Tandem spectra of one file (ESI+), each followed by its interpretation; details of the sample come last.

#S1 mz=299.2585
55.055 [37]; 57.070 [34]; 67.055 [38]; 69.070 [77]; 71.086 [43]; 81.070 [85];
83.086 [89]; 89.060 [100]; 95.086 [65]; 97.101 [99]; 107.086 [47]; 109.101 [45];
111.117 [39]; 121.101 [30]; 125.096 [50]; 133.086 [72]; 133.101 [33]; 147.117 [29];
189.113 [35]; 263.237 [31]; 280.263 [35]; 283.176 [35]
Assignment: The ion is C18H35O3+. It comes off at 4.6 min.
Annotated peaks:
m/z 263.237 C18H31O+ (2 H2O lost)
m/z 147.117 C11H15+
m/z 133.101 C10H13+
m/z 125.096 C8H13O+
m/z 121.101 C9H13+
m/z 111.117 C8H15+
m/z 109.101 C8H13+
m/z 107.086 C8H11+
m/z 97.101 C7H13+
m/z 95.086 C7H11+
m/z 83.086 C6H11+
m/z 81.070 C6H9+
m/z 71.086 C5H11+
m/z 69.070 C5H9+
m/z 67.055 C5H7+
m/z 57.070 C4H9+
m/z 55.055 C4H7+

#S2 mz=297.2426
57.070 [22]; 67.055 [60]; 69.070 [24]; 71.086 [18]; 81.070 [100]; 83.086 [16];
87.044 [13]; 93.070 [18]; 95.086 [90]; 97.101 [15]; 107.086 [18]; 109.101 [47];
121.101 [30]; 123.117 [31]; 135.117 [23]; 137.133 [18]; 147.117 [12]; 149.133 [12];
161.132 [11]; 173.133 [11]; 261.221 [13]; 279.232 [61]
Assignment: The ion is C18H33O3+. It comes off at 4.4 min.
Annotated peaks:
m/z 279.232 C18H31O2+ (H2O lost)
m/z 261.221 C18H29O+ (2 H2O lost)
m/z 161.132 C12H17+
m/z 149.133 C11H17+
m/z 147.117 C11H15+
m/z 137.133 C10H17+
m/z 135.117 C10H15+
m/z 123.117 C9H15+
m/z 121.101 C9H13+
m/z 109.101 C8H13+
m/z 107.086 C8H11+
m/z 97.101 C7H13+
m/z 95.086 C7H11+
m/z 93.070 C7H9+
m/z 87.044 C4H7O2+
m/z 83.086 C6H11+
m/z 81.070 C6H9+
m/z 71.086 C5H11+
m/z 69.070 C5H9+
m/z 67.055 C5H7+
m/z 57.070 C4H9+

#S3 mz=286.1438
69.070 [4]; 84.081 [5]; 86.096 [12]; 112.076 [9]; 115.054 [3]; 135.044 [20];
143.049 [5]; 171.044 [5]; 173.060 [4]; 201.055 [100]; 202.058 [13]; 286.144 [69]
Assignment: Level 2: Piperine | C17H19NO3 | [M+H]+ | O=C(C=CC=Cc1ccc2c(c1)OCO2)N1CCCCC1. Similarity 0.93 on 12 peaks. It comes off at 4.6 min.
Annotated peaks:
m/z 286.144 precursor
m/z 201.055 C12H9O3+ (piece *C(=O)C=CC=Cc1ccc2c(c1)OCO2)
m/z 173.060 C11H9O2+ (piece *C=CC=Cc1ccc2c(c1)OCO2)
m/z 171.044 C11H7O2+
m/z 143.049 C10H7O+
m/z 135.044 C8H7O2+
m/z 115.054 C9H7+
m/z 112.076 C6H10NO+ (piece *C(=O)N1CCCCC1)
m/z 86.096 C5H12N+ (piece *N1CCCCC1)
m/z 84.081 C5H10N+ tetrahydropyridinium (piperidine type)
m/z 69.070 C5H9+

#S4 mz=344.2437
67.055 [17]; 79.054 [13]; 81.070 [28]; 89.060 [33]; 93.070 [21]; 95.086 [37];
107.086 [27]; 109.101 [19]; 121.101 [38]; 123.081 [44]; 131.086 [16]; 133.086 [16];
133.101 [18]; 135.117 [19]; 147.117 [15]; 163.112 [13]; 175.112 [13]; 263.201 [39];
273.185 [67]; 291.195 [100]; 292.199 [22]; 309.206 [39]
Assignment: C18H34NO5+; most likely C18H30O5 as [M+NH4]+. No structure assigned. It comes off at 4.4 min.
Annotated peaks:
m/z 309.206 C18H29O4+ (H2O + NH3 lost)
m/z 291.195 C18H27O3+ (2 H2O + NH3 lost)
m/z 273.185 C18H25O2+ (H9NO3 lost)
m/z 263.201 C17H27O2+ (CH7NO3 lost)
m/z 175.112 C12H15O+
m/z 163.112 C11H15O+
m/z 147.117 C11H15+
m/z 135.117 C10H15+
m/z 133.101 C10H13+
m/z 131.086 C10H11+
m/z 123.081 C8H11O+
m/z 121.101 C9H13+
m/z 109.101 C8H13+
m/z 107.086 C8H11+
m/z 95.086 C7H11+
m/z 93.070 C7H9+
m/z 81.070 C6H9+
m/z 79.054 C6H7+
m/z 67.055 C5H7+

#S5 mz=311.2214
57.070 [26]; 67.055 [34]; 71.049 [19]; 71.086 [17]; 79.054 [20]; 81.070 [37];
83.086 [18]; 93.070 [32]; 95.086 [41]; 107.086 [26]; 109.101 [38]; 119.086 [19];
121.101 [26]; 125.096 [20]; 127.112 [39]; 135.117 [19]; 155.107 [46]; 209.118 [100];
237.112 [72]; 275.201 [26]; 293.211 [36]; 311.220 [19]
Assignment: The ion is C18H31O4+. It comes off at 4.5 min.
Annotated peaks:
m/z 311.220 precursor
m/z 293.211 C18H29O3+ (H2O lost)
m/z 275.201 C18H27O2+ (2 H2O lost)
m/z 209.118 C12H17O3+
m/z 155.107 C9H15O2+
m/z 135.117 C10H15+
m/z 127.112 C8H15O+
m/z 125.096 C8H13O+
m/z 121.101 C9H13+
m/z 119.086 C9H11+
m/z 109.101 C8H13+
m/z 107.086 C8H11+
m/z 95.086 C7H11+
m/z 93.070 C7H9+
m/z 83.086 C6H11+
m/z 81.070 C6H9+
m/z 79.054 C6H7+
m/z 71.086 C5H11+
m/z 71.049 C4H7O+
m/z 67.055 C5H7+
m/z 57.070 C4H9+

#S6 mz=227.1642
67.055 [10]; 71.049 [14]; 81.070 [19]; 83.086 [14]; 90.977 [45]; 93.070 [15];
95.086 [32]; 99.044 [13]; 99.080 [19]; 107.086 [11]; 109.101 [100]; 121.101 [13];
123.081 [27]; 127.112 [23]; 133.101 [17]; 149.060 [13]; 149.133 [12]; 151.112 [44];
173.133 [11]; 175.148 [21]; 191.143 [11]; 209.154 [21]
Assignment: The ion is C13H23O3+. It comes off at 4.6 min.
Annotated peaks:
m/z 209.154 C13H21O2+ (H2O lost)
m/z 191.143 C13H19O+ (2 H2O lost)
m/z 173.133 C13H17+ (3 H2O lost)
m/z 151.112 C10H15O+ (C3H8O2 lost)
m/z 149.133 C11H17+ (C2H6O3 lost)
m/z 133.101 C10H13+ (C3H10O3 lost)
m/z 127.112 C8H15O+
m/z 123.081 C8H11O+
m/z 121.101 C9H13+
m/z 109.101 C8H13+
m/z 107.086 C8H11+
m/z 99.080 C6H11O+
m/z 99.044 C5H7O2+
m/z 95.086 C7H11+
m/z 93.070 C7H9+
m/z 83.086 C6H11+
m/z 81.070 C6H9+
m/z 71.049 C4H7O+
m/z 67.055 C5H7+

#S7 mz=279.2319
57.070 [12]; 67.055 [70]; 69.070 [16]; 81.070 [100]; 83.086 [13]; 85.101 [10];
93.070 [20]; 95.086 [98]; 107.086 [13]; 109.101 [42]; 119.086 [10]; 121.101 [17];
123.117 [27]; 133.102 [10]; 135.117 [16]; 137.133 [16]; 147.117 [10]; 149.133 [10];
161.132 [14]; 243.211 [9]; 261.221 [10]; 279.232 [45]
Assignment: The ion is C18H31O2+. Likely class: Fatty Acyls. It comes off at 4.4 min.
Annotated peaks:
m/z 279.232 precursor
m/z 261.221 C18H29O+ (H2O lost)
m/z 243.211 C18H27+ (2 H2O lost)
m/z 161.132 C12H17+
m/z 149.133 C11H17+
m/z 147.117 C11H15+
m/z 137.133 C10H17+
m/z 135.117 C10H15+
m/z 133.102 C10H13+
m/z 123.117 C9H15+
m/z 121.101 C9H13+
m/z 119.086 C9H11+
m/z 109.101 C8H13+
m/z 107.086 C8H11+
m/z 95.086 C7H11+
m/z 93.070 C7H9+
m/z 85.101 C6H13+
m/z 83.086 C6H11+
m/z 81.070 C6H9+
m/z 69.070 C5H9+
m/z 67.055 C5H7+
m/z 57.070 C4H9+

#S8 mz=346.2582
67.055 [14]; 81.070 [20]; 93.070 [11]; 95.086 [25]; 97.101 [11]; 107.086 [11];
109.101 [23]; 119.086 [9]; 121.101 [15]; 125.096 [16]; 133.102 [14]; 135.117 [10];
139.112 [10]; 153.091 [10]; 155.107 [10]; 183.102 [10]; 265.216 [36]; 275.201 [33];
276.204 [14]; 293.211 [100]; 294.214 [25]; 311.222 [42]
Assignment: C18H36NO5+; most likely C18H32O5 as [M+NH4]+. No structure assigned. Likely class: Fatty Acyls. It comes off at 4.5 min.
Annotated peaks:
m/z 311.222 C18H31O4+ (H2O + NH3 lost)
m/z 293.211 C18H29O3+ (2 H2O + NH3 lost)
m/z 275.201 C18H27O2+ (H9NO3 lost)
m/z 265.216 C17H29O2+ (CH7NO3 lost)
m/z 183.102 C10H15O3+
m/z 155.107 C9H15O2+
m/z 153.091 C9H13O2+
m/z 139.112 C9H15O+
m/z 135.117 C10H15+
m/z 133.102 C10H13+
m/z 125.096 C8H13O+
m/z 121.101 C9H13+
m/z 119.086 C9H11+
m/z 109.101 C8H13+
m/z 107.086 C8H11+
m/z 97.101 C7H13+
m/z 95.086 C7H11+
m/z 93.070 C7H9+
m/z 81.070 C6H9+
m/z 67.055 C5H7+

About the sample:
Organism or sample type: Homo sapiens
Mass spectrometer: Q Exactive
Study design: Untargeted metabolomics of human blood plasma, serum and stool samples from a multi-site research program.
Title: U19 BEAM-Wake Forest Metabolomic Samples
